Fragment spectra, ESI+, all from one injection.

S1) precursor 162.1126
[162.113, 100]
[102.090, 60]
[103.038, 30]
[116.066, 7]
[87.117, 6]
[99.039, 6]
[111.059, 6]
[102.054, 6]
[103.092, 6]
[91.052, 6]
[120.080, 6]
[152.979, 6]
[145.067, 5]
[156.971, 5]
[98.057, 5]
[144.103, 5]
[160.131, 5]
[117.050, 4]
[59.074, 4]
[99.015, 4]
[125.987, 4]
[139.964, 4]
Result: Composition C7H16NO3+; not identified further. tR 0.3 min.
Peaks: 162.113 = precursor; 103.038 = C4H7O3+ (loss of C3H9N); 102.090 = C5H12NO+ (loss of C2H4O2); 102.054 = C4H8NO2+ (loss of C3H8O); 87.117 = C6H15+ (loss of CHNO3)

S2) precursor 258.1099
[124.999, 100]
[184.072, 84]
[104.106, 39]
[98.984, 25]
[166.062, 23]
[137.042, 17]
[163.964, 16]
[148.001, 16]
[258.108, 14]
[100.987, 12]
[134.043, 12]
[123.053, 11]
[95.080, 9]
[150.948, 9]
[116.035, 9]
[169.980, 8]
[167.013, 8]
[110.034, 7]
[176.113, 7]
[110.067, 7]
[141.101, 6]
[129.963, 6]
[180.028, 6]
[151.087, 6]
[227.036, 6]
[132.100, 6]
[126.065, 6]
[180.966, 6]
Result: Composition C8H21NO6P+; not identified further. tR 0.3 min.
Peaks: 258.108 = precursor; 184.072 = C5H15NO4P+ (loss of C3H6O2); 166.062 = C5H13NO3P+ (loss of C3H8O3); 124.999 = C2H6O4P+ (loss of C6H15NO2); 116.035 = C4H6NO3+ (loss of C4H15O3P); 104.106 = C5H14NO+ (loss of C3H7O5P); 98.984 = H4O4P+ (loss of C8H17NO2)

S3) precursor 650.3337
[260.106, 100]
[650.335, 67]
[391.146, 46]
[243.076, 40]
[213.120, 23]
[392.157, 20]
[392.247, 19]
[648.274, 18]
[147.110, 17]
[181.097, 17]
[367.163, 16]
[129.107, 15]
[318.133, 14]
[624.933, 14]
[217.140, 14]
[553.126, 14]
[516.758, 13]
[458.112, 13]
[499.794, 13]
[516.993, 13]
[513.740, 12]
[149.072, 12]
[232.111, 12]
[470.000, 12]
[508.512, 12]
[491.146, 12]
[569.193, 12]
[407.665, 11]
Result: Ion C36H41FN9O2+; neutral C36H40FN9O2, RDBE 21; structure open. tR 2.8 min.
Peaks: 650.335 = precursor; 491.146 = C27H18FN7O2+•; 391.146 = C28H20FO+; 243.076 = C11H9N5O2+•; 217.140 = C7H17N6O2+; 181.097 = C9H13N2O2+; 149.072 = C5H10FN2O2+

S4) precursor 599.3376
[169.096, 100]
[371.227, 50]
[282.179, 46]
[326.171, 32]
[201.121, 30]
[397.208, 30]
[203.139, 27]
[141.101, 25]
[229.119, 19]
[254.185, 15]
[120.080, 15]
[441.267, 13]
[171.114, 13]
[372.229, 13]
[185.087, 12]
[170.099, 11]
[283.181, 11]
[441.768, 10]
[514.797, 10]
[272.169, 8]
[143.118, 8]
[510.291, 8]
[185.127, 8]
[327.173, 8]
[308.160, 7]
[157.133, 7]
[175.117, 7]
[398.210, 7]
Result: Ion C27H47N6O9+, likely [M+H]+ of C27H46N6O9; structure open. tR 4.0 min.
Peaks: 510.291 = C24H40N5O7+ (loss of C3H7NO2); 397.208 = C18H29N4O6+; 326.171 = C15H24N3O5+; 308.160 = C15H22N3O4+; 282.179 = C14H24N3O3+; 272.169 = C11H22N5O3+; 254.185 = C13H24N3O2+; 203.139 = C9H19N2O3+; 185.127 = C9H17N2O2+; 175.117 = C6H15N4O2+; 169.096 = C8H13N2O2+; 157.133 = C8H17N2O+; 143.118 = C7H15N2O+; 141.101 = C7H13N2O+; 120.080 = C8H10N+

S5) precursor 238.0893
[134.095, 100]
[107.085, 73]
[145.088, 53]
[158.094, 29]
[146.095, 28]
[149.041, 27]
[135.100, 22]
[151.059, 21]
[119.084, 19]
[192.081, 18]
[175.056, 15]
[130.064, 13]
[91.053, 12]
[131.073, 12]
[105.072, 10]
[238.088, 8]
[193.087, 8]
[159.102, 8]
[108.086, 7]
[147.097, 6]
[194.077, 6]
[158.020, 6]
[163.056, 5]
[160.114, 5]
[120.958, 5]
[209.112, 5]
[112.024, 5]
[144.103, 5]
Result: Ion C12H16NO2S+, likely [M+H]+ of C12H15NO2S; structure open. Class: Carboxylic acids and derivatives. tR 4.2 min.
Structure candidates for C12H15NO2S [M+H]+, most likely first: 2-(3,4-dimethylphenyl)-1,3-thiazolidine-4-carboxylic acid, Cc1ccc(C2NC(C(=O)O)CS2)cc1C, p=16%; 2-(3,5-dimethylphenyl)-1,3-thiazolidine-4-carboxylic acid, Cc1cc(C)cc(C2NC(C(=O)O)CS2)c1, p=16%; other, p=68%
Peaks: 238.088 = precursor; 175.056 = C11H11S+ (loss of CH5NO2); 163.056 = C10H11S+ (loss of C2H5NO2); 149.041 = C9H9S+ (loss of C3H7NO2); 146.095 = C10H12N+ (loss of C2H4O2S); 145.088 = C10H11N+•; 134.095 = C9H12N+ (loss of C3H4O2S); 131.073 = C9H9N+•; 130.064 = C9H8N+ (loss of C3H8O2S); 119.084 = C9H11+ (loss of C3H5NO2S); 107.085 = C8H11+ (loss of C4H5NO2S); 91.053 = C7H7+ (loss of C5H9NO2S)

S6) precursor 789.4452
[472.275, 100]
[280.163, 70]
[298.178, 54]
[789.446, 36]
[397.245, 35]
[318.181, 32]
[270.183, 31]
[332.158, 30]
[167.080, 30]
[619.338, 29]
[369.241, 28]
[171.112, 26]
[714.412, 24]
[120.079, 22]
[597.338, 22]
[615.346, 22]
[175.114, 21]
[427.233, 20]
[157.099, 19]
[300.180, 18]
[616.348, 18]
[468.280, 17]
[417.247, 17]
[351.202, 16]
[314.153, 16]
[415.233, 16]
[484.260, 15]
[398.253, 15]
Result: Ion C38H61N8O10+, likely [M+H]+ of C38H60N8O10; structure open. Class: Polypeptides. tR 4.8 min.
Peaks: 789.446 = precursor; 714.412 = C36H56N7O8+ (loss of C2H5NO2); 318.181 = C17H24N3O3+; 280.163 = C14H22N3O3+; 171.112 = C8H15N2O2+

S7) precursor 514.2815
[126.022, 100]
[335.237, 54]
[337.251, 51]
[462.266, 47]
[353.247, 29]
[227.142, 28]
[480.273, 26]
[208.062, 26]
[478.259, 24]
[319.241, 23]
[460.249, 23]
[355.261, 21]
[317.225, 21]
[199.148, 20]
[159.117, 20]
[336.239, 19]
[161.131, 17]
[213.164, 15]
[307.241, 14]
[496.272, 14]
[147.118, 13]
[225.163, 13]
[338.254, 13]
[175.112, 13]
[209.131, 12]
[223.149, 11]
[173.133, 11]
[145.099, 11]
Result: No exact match. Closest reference: taurohyocholic acid, CC(CCC(=O)NCCS(=O)(=O)O)C1CCC2C3C(O)C(O)C4CC(O)CCC4(C)C3CCC12C ([M+H-H2O]+ 498.2884), shifted by +15.9949 (+O). Ion formula C26H44NO7S+. The formula is firmer than the structure. tR 5.3 min.
Peaks: 496.272 = C26H42NO6S+ (loss of H2O); 478.259 = C26H40NO5S+ (loss of 2 H2O); 355.261 = C24H35O2+ (loss of C2H9NO5S); 353.247 = C24H33O2+ (loss of C2H11NO5S); 337.251 = C24H33O+ (loss of C2H11NO6S); 319.241 = C24H31+ (loss of C2H13NO7S); 227.142 = C16H19O+; 225.163 = C17H21+; 213.164 = C16H21+; 209.131 = C16H17+; 208.062 = C7H14NO4S+; 199.148 = C15H19+; 175.112 = C12H15O+; 173.133 = C13H17+; 161.131 = C12H17+; 159.117 = C12H15+; 126.022 = C2H8NO3S+

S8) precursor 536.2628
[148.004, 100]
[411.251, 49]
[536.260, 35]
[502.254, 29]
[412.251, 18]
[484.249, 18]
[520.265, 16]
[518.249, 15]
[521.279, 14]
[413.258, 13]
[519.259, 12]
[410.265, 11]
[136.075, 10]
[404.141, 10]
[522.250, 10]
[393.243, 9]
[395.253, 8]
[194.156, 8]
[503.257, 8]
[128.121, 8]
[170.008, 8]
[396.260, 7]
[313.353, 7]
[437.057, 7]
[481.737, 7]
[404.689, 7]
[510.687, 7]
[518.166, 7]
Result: Ion C26H43NNaO7S+, likely [M+Na]+ of C26H43NO7S; structure open. Class: Steroids and steroid derivatives. tR 5.5 min.
Structure candidates for C26H43NO7S [M+Na]+, most likely first: 7-oxo-taurodeoxycholate, CC(CCC(=O)NCCS(=O)(=O)O)C1CCC2C3C(=O)CC4CC(O)CCC4(C)C3CC(O)C12C, p=15%; CC(CCC(=O)NCCS(=O)(=O)O)C1CCC2C3C(O)C(=O)C4CC(O)CCC4(C)C3CCC12C (in silico), p=3%; other, p=82%
Peaks: 536.260 = precursor; 522.250 = C25H41NNaO7S+ (loss of CH2); 519.259 = C26H42NNaO6S+•; 518.249 = C26H41NNaO6S+ (loss of H2O); 410.265 = C24H37NNaO3+ (loss of C2H6O4S); 395.253 = C24H36NaO3+ (loss of C2H7NO4S); 170.008 = C6H4NO5+; 136.075 = C8H10NO+

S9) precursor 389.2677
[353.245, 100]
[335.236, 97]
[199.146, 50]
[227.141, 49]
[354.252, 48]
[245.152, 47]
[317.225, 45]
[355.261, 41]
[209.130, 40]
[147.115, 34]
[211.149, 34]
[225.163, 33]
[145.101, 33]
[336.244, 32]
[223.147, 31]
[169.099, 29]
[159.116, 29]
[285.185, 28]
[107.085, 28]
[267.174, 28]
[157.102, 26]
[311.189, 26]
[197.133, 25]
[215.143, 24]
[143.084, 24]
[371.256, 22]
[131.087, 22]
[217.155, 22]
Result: Composition C24H37O4+; not identified further. Class: Steroids and steroid derivatives. tR 6.3 min.
Peaks: 371.256 = C24H35O3+ (loss of H2O); 354.252 = C24H34O2+•; 353.245 = C24H33O2+ (loss of 2 H2O); 336.244 = C24H32O+•; 335.236 = C24H31O+ (loss of 3 H2O); 317.225 = C24H29+ (loss of H8O4); 285.185 = C19H25O2+ (loss of C5H12O2); 245.152 = C16H21O2+ (loss of C8H16O2); 227.141 = C16H19O+ (loss of C8H18O3); 225.163 = C17H21+ (loss of C7H16O4); 215.143 = C15H19O+ (loss of C9H18O3); 211.149 = C16H19+ (loss of C8H18O4); 209.130 = C16H17+ (loss of C8H20O4); 199.146 = C15H19+ (loss of C9H18O4); 197.133 = C15H17+ (loss of C9H20O4); 159.116 = C12H15+; 157.102 = C12H13+; 145.101 = C11H13+; 143.084 = C11H11+; 107.085 = C8H11+

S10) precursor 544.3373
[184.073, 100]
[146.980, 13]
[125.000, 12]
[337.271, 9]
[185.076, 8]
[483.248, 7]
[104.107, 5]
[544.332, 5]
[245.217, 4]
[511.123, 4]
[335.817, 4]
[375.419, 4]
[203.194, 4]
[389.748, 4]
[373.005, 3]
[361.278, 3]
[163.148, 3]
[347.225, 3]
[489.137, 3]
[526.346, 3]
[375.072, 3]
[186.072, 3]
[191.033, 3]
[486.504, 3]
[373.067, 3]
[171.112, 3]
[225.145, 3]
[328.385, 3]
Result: Ion C28H51NO7P+, likely [M+H]+ of C28H50NO7P; structure open. Class: Glycerophospholipids. tR 8.4 min.
Peaks: 544.332 = precursor; 337.271 = C21H37O3+; 184.073 = C5H15NO4P+; 125.000 = C2H6O4P+; 104.107 = C5H14NO+

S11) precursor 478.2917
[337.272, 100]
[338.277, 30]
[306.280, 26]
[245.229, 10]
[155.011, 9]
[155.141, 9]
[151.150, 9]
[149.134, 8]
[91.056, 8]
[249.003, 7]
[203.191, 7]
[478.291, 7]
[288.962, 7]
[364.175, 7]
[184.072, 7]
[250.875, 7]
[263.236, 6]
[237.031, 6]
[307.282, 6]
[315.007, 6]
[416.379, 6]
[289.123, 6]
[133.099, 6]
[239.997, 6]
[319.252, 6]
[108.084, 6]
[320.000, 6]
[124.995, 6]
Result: Composition C23H45NO7P+; not identified further. Class: Glycerophospholipids. tR 8.4 min.
Peaks: 478.291 = precursor; 337.272 = C21H37O3+ (loss of C2H8NO4P); 306.280 = C20H36NO+ (loss of C3H9O6P); 263.236 = C18H31O+; 184.072 = C5H15NO4P+; 155.011 = C3H8O5P+

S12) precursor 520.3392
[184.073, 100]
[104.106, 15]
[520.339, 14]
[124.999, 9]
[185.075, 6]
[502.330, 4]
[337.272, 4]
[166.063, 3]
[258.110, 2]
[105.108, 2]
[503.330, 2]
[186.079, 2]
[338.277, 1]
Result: Level 3: LPC 18:2 | C26H50NO7P | [M+H]+. tR 8.5 min.
Peaks: 520.339 = precursor; 502.330 = C26H49NO6P+ (loss of H2O); 184.073 = C5H15NO4P+; 124.999 = C2H6O4P+; 104.106 = C5H14NO+

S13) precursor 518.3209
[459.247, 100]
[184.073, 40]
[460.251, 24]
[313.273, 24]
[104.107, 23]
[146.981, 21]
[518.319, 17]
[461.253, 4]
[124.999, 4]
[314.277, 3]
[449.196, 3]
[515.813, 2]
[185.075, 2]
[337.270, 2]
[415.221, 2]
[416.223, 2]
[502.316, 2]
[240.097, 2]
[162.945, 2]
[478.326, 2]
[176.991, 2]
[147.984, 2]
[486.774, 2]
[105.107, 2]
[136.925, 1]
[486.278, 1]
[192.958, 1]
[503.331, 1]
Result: [M+Na]+ of LPC 16:0, C24H50NO7P. tR 8.7 min.
Peaks: 518.319 = precursor; 459.247 = C21H41NaO7P+ (loss of C3H9N); 313.273 = C19H37O3+; 146.981 = C2H5NaO4P+; 104.107 = C5H14NO+

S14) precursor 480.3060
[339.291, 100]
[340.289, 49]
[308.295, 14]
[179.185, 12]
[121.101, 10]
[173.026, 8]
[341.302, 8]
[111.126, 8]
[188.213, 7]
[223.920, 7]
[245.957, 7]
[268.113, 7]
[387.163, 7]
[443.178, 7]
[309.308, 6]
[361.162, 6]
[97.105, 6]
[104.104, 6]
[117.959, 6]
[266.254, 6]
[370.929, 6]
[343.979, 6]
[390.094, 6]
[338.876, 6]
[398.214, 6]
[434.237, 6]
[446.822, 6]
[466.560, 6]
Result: lysophosphatidylethanolamine; LPE 18:1; C23H46NO7P; [M+H]+. tR 8.8 min.
Peaks: 341.302 = C21H41O3+ (loss of C2H6NO4P); 308.295 = C20H38NO+ (loss of C3H9O6P); 121.101 = C9H13+

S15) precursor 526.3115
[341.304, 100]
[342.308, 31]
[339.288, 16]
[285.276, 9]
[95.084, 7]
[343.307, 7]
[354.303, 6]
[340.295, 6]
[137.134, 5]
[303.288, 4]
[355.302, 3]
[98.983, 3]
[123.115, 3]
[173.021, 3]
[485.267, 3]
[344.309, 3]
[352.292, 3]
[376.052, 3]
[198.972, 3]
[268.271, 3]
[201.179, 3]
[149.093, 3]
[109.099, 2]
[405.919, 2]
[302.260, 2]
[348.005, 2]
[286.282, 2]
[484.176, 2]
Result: Composition C24H49NO9P+; not identified further. Class: Glycerophospholipids. tR 9.2 min.
Peaks: 341.304 = C21H41O3+ (loss of C3H8NO6P); 339.288 = C21H39O3+ (loss of C3H10NO6P); 285.276 = C18H37O2+

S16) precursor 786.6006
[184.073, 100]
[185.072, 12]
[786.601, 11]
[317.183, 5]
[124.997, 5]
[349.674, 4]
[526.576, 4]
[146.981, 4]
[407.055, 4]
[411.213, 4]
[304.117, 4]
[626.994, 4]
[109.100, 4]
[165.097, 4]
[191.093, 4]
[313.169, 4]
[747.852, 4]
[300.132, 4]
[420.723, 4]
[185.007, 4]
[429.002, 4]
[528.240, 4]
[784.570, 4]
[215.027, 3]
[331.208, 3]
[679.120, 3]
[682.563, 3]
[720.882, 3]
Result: Composition C44H85NO8P+; not identified further. Class: Glycerophospholipids. tR 10.6 min.
Peaks: 786.601 = precursor; 184.073 = C5H15NO4P+

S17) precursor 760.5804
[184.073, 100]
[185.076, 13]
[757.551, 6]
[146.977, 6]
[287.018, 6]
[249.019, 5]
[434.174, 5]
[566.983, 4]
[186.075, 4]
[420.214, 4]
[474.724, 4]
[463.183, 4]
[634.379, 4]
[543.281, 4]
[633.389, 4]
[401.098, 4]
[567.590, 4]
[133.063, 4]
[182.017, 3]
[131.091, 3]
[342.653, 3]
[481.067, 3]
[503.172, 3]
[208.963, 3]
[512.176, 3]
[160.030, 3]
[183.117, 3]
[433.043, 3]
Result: [M+H]+ of PC 34:1, C42H82NO8P. tR 11.2 min.
Peaks: 184.073 = C5H15NO4P+

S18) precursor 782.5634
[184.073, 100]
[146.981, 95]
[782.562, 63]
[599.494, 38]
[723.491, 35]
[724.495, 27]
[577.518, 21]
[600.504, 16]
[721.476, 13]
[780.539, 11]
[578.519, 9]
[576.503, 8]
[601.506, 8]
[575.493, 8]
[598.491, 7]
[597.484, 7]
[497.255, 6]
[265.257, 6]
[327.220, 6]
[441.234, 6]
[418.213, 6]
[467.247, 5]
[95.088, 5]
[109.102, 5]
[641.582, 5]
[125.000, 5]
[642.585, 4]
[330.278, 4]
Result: Composition C42H82NNaO8P+; not identified further. Class: Glycerophospholipids. tR 11.6 min.
Peaks: 782.562 = precursor; 723.491 = C39H73NaO8P+ (loss of C3H9N); 641.582 = C41H78NaO3+ (loss of CH4NO5P); 441.234 = C21H39NaO6P+; 330.278 = C22H36NO+; 146.981 = C2H5NaO4P+

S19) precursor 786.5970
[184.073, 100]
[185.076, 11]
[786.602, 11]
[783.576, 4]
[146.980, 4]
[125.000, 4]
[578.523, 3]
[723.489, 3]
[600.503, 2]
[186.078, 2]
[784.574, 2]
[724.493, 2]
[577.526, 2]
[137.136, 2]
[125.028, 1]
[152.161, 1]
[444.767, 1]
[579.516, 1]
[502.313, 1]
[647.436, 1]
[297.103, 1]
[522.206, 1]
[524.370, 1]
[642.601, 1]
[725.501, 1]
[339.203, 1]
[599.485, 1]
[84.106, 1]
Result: Composition C44H85NO8P+; not identified further. Class: Glycerophospholipids. tR 11.7 min.
Peaks: 786.602 = precursor; 184.073 = C5H15NO4P+

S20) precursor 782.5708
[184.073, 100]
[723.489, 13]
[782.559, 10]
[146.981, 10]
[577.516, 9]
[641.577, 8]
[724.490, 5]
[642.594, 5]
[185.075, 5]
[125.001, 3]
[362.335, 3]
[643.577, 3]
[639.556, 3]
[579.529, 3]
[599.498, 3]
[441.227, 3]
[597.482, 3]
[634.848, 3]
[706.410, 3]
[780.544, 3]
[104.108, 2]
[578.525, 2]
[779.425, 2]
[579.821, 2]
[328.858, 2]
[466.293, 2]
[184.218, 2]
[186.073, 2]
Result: Composition C42H82NNaO8P+; not identified further. Class: Glycerophospholipids. tR 12.2 min.
Peaks: 782.559 = precursor; 723.489 = C39H73NaO8P+ (loss of C3H9N); 642.594 = C39H81NO3P+ (loss of C3HNaO5); 146.981 = C2H5NaO4P+

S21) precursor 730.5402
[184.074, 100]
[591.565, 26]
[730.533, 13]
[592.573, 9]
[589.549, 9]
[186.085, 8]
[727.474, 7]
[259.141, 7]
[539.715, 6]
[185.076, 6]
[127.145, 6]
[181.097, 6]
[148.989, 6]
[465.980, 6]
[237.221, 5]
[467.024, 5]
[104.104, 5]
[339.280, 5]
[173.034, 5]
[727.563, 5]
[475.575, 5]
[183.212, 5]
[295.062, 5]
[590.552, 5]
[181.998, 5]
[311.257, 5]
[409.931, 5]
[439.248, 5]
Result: phosphatidylcholine; PC 32:2; C40H76NO8P; [M+H]+. tR 13.0 min.
Peaks: 730.533 = precursor; 311.257 = C19H35O3+; 237.221 = C16H29O+; 181.998 = C7H5NO3P+; 181.097 = C7H18O3P+; 173.034 = C7H10O3P+

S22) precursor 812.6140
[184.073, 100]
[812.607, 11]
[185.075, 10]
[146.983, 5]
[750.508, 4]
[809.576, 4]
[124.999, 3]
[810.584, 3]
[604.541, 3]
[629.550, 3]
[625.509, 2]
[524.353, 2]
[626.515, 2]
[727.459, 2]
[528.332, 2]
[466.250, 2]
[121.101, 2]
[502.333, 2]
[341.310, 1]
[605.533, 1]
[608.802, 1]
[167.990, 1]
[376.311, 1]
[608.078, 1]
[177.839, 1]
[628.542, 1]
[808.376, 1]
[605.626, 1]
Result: Ion C46H87NO8P+, likely [M+H]+ of C46H86NO8P; structure open. tR 13.1 min.
Peaks: 812.607 = precursor; 184.073 = C5H15NO4P+; 146.983 = C4H4O4P+

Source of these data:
Species: Mus musculus
Acquired on: maXis
Preparation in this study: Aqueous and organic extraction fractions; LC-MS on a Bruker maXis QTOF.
This injection: extract: aqueous
Study: Mouse dataset
Accession: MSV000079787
